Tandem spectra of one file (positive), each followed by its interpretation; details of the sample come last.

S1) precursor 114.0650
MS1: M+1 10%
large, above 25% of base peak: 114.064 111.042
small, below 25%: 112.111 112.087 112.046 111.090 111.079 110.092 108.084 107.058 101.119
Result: Unknown. Eluted at 2.7 min. Energy setting: 7.

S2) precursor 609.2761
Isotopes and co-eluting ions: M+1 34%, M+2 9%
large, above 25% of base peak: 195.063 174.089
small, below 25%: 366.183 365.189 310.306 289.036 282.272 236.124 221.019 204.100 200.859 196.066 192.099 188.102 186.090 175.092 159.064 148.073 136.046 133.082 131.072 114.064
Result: C33H40N2O9, [M+H]+: Reserpine or an isomer (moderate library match). COC(=O)C1C2CC3c4[nH]c5cc(OC)ccc5c4CCN3CC2CC(OC(=O)c2cc(OC)c(OC)c(OC)c2)C1OC. (Alkaloids and derivatives > Yohimbine alkaloids). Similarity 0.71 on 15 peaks. Eluted at 3.5 min. Energy setting: 46.
Assigned peaks: 159.064: C7H11O4+; 174.089: C11H12NO+; 186.090: C12H12NO+; 195.063: C10H11O4+; 204.100: C12H14NO2+; 366.183: C26H24NO+

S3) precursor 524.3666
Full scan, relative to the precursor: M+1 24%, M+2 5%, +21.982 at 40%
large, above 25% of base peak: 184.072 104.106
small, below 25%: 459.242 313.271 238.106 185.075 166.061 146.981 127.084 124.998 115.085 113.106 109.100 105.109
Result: The ion is C26H55NO7P+. Class: Glycerophospholipids. Estimated probability 1.00. Eluted at 4.6 min. Energy setting: 39.
Assigned peaks: 104.106: C5H14NO+; 124.998: C2H6O4P+; 166.061: C5H13NO3P+; 184.072: C5H15NO4P+; 313.271: C19H37O3+

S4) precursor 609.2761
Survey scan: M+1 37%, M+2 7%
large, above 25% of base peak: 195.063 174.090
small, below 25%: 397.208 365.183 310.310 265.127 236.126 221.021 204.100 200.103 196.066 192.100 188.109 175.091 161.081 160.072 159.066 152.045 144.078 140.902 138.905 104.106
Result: Tentative: Reserpine (C33H40N2O9, [M+H]+), COC(=O)C1C2CC3c4[nH]c5cc(OC)ccc5c4CCN3CC2CC(OC(=O)c2cc(OC)c(OC)c(OC)c2)C1OC, or a close isomer. (Alkaloids and derivatives / Yohimbine alkaloids). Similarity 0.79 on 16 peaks. Eluted at 3.8 min. Energy setting: 46.
Assigned peaks: 174.090: C11H12NO+; 192.100: C11H14NO2+; 195.063: C10H11O4+; 204.100: C12H14NO2+; 236.126: C13H18NO3+; 365.183: C22H25N2O3+; 397.208: C23H29N2O4+

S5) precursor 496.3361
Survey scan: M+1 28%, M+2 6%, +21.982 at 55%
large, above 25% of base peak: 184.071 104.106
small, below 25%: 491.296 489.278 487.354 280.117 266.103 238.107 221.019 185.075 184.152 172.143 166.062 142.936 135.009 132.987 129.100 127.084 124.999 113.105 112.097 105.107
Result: Fragments are those of a lysophosphatidylcholine. Mass fits LPC 16:0, C24H50NO7P, as [M+H]+. Eluted at 4.1 min. Energy setting: 37.
Assigned peaks: 104.106: C5H14NO+; 124.999: C2H6O4P+; 184.071: C5H15NO4P+; 221.019: C7H10O6P+

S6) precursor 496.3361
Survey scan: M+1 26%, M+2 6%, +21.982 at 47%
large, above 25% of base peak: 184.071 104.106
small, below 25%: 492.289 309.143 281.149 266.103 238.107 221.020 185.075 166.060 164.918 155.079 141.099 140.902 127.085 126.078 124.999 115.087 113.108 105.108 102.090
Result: Lipid: LPC 16:0 (C24H50NO7P, [M+H]+). Eluted at 4.3 min. Energy setting: 37.
Assigned peaks: 104.106: C5H14NO+; 124.999: C2H6O4P+; 184.071: C5H15NO4P+

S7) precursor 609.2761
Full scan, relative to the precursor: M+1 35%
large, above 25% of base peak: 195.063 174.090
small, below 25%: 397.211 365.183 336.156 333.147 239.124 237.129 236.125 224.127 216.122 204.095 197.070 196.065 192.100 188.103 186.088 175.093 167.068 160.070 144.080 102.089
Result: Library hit: Reserpine; C33H40N2O9; [M+H]+; COc1cc(C(=O)OC2CC3CN4CCc5c([nH]c6cc(OC)ccc56)C4CC3C(C(=O)OC)C2OC)cc(OC)c1OC. Stereochemistry is not determined. Class: Alkaloids and derivatives / Yohimbine alkaloids. Eluted at 1.2 min. Energy setting: 46.
Assigned peaks: 144.080: C10H10N+; 167.068: C9H11O3+; 174.090: C11H12NO+; 192.100: C11H14NO2+; 195.063: C10H11O4+; 224.127: C12H18NO3+; 236.125: C13H18NO3+; 336.156: C21H22NO3+; 365.183: C22H25N2O3+

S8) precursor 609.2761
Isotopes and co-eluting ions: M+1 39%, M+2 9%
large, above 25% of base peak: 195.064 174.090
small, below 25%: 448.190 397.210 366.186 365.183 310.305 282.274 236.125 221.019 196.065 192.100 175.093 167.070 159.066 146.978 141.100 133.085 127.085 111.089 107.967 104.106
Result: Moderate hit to Reserpine, COC(=O)C1C2CC3c4[nH]c5cc(OC)ccc5c4CCN3CC2CC(OC(=O)c2cc(OC)c(OC)c(OC)c2)C1OC; C33H40N2O9 as [M+H]+. The formula is firmer than the structure. Compound class: Alkaloids and derivatives / Yohimbine alkaloids. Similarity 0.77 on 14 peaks. Eluted at 4.4 min. Energy setting: 46.
Assigned peaks: 167.070: C9H11O3+; 174.090: C11H12NO+; 192.100: C11H14NO2+; 195.064: C10H11O4+; 236.125: C13H18NO3+; 365.183: C22H25N2O3+; 397.210: C23H29N2O4+

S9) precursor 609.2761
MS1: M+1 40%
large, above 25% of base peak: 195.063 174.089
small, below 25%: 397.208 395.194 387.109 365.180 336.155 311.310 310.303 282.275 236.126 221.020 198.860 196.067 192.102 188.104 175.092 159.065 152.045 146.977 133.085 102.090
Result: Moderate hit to Reserpine, c1c(OC)ccc2c3c([nH]c12)C1CC2C(CC(OC(=O)c4cc(OC)c(OC)c(OC)c4)C(OC)C2C(=O)OC)CN1CC3; C33H40N2O9 as [M+H]+. The formula is firmer than the structure. Compound class: Alkaloids and derivatives > Yohimbine alkaloids. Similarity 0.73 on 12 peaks. Eluted at 2.7 min. Energy setting: 46.
Assigned peaks: 159.065: C7H11O4+; 174.089: C11H12NO+; 195.063: C10H11O4+; 236.126: C13H18NO3+; 336.155: C21H22NO3+; 365.180: C19H27NO6+•; 395.194: C23H27N2O4+; 397.208: C23H29N2O4+

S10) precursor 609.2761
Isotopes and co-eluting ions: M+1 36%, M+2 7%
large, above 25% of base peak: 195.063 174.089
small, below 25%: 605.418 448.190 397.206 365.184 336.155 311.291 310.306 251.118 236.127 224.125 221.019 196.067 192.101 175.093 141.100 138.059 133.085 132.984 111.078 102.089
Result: Level 3: C33H40N2O9 | [M+H]+ | Reserpine or isomer | COC(=O)C1C2CC3c4[nH]c5cc(OC)ccc5c4CCN3CC2CC(OC(=O)c2cc(OC)c(OC)c(OC)c2)C1OC. Compound class: Yohimbine alkaloids. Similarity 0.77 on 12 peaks. Eluted at 1.8 min. Energy setting: 46.
Assigned peaks: 174.089: C11H12NO+; 192.101: C11H14NO2+; 195.063: C10H11O4+; 236.127: C13H18NO3+; 365.184: C22H25N2O3+

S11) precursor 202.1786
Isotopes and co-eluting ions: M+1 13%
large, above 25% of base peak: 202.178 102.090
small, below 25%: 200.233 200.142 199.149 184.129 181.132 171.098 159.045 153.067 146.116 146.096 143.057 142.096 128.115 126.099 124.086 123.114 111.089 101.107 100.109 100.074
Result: The ion is C11H24NO2+. Estimated probability 0.92. Eluted at 2.1 min. Energy setting: 14.
Assigned peaks: 102.090: C5H12NO+; 146.116: C7H16NO2+ loss of C4H8; 202.178: precursor
Chance of each structure for C11H23NO2 [M+H]+: 4-Hydroxy-1-(2-hydroxyethyl)-2,2,6,6-tetramethylpiperidine, CC1(C)CC(O)CC(C)(C)N1CCO 22%; other 78%

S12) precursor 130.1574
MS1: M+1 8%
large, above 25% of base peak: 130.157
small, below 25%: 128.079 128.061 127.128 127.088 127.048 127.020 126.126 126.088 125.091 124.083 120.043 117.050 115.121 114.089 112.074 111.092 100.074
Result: Not annotated. Eluted at 1.3 min. Energy setting: 8.

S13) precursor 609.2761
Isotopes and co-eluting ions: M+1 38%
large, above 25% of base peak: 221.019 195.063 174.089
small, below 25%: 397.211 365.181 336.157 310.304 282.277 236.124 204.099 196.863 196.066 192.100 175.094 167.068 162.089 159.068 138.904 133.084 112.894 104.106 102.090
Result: Level 3: C33H40N2O9 | [M+H]+ | Reserpine or isomer | COC(=O)C1C2CC3c4[nH]c5cc(OC)ccc5c4CCN3CC2CC(OC(=O)c2cc(OC)c(OC)c(OC)c2)C1OC. Class: Yohimbine alkaloids. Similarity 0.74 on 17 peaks. Eluted at 2.6 min. Energy setting: 46.
Assigned peaks: 167.068: C9H11O3+; 174.089: C11H12NO+; 192.100: C11H14NO2+; 195.063: C10H11O4+; 204.099: C12H14NO2+; 336.157: C21H22NO3+

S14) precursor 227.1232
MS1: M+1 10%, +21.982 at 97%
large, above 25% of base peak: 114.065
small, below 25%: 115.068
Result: The ion is C8H15N6O2+. Estimated probability 0.97. Eluted at 3.2 min. Energy setting: 16.
Assigned peaks: 114.065: C4H8N3O+

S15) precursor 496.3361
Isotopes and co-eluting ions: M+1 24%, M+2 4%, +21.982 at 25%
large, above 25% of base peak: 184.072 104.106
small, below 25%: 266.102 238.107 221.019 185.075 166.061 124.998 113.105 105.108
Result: LPC 16:0, C24H50NO7P, [M+H]+; lysophosphatidylcholine by its class-specific fragments. Eluted at 4.5 min. Energy setting: 37.
Assigned peaks: 104.106: C5H14NO+; 184.072: C5H15NO4P+

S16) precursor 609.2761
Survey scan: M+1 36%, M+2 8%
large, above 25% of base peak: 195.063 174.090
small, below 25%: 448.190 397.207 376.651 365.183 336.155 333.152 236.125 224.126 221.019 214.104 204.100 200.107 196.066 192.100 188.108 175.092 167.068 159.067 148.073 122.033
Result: Tentative: Reserpine (C33H40N2O9, [M+H]+), COC(=O)C1C2CC3c4[nH]c5cc(OC)ccc5c4CCN3CC2CC(OC(=O)c2cc(OC)c(OC)c(OC)c2)C1OC, or a close isomer. Class: Alkaloids and derivatives / Yohimbine alkaloids. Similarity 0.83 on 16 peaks. Eluted at 1.6 min. Energy setting: 46.
Assigned peaks: 174.090: C11H12NO+; 192.100: C11H14NO2+; 195.063: C10H11O4+; 204.100: C12H14NO2+; 224.126: C12H18NO3+; 236.125: C13H18NO3+; 333.152: C15H25O8+; 336.155: C21H22NO3+; 365.183: C22H25N2O3+

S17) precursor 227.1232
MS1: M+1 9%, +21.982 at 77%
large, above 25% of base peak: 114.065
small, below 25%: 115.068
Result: The ion is C8H15N6O2+. Estimated probability 0.97. Eluted at 3.4 min. Energy setting: 16.
Assigned peaks: 114.065: C4H8N3O+

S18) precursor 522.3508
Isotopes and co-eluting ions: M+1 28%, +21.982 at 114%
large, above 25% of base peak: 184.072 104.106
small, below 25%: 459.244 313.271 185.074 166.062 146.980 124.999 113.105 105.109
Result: The ion is C26H53NO7P+. Class: Glycerophospholipids. Estimated probability 1.00. Eluted at 4.6 min. Energy setting: 39.
Assigned peaks: 104.106: C5H14NO+; 124.999: C2H6O4P+; 166.062: C5H13NO3P+; 184.072: C5H15NO4P+

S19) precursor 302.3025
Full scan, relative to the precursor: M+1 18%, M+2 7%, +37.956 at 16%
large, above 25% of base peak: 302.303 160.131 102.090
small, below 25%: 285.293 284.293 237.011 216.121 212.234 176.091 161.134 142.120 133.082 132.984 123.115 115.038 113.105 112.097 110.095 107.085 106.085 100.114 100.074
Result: The ion is C18H40NO2+. Estimated probability 1.00. Eluted at 1.3 min. Energy setting: 22.
Assigned peaks: 107.085: C8H11+; 123.115: C9H15+; 160.131: C8H18NO2+; 284.293: C18H38NO+ loss of H2O; 302.303: precursor

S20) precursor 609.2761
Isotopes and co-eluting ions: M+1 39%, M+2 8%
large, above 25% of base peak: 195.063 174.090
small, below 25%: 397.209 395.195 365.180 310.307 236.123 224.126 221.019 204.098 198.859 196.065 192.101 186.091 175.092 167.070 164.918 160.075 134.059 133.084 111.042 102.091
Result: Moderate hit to Reserpine, COC(=O)C1C2CC3c4[nH]c5cc(OC)ccc5c4CCN3CC2CC(OC(=O)c2cc(OC)c(OC)c(OC)c2)C1OC; C33H40N2O9 as [M+H]+. The formula is firmer than the structure. Compound class: Alkaloids and derivatives > Yohimbine alkaloids. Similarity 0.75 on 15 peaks. Eluted at 4.0 min. Energy setting: 46.
Assigned peaks: 160.075: C10H10NO+; 167.070: C9H11O3+; 174.090: C11H12NO+; 192.101: C11H14NO2+; 195.063: C10H11O4+; 224.126: C12H18NO3+; 397.209: C23H29N2O4+

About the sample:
Organism or sample type: Homo sapiens
Mass spectrometer: Agilent 6550 QTOF
Sample metadata: clinical group: unexplained infertility; material: follicular fluid; method: HILIC positive mode; fertility status: UI; sample source: Follicular fluid
Title: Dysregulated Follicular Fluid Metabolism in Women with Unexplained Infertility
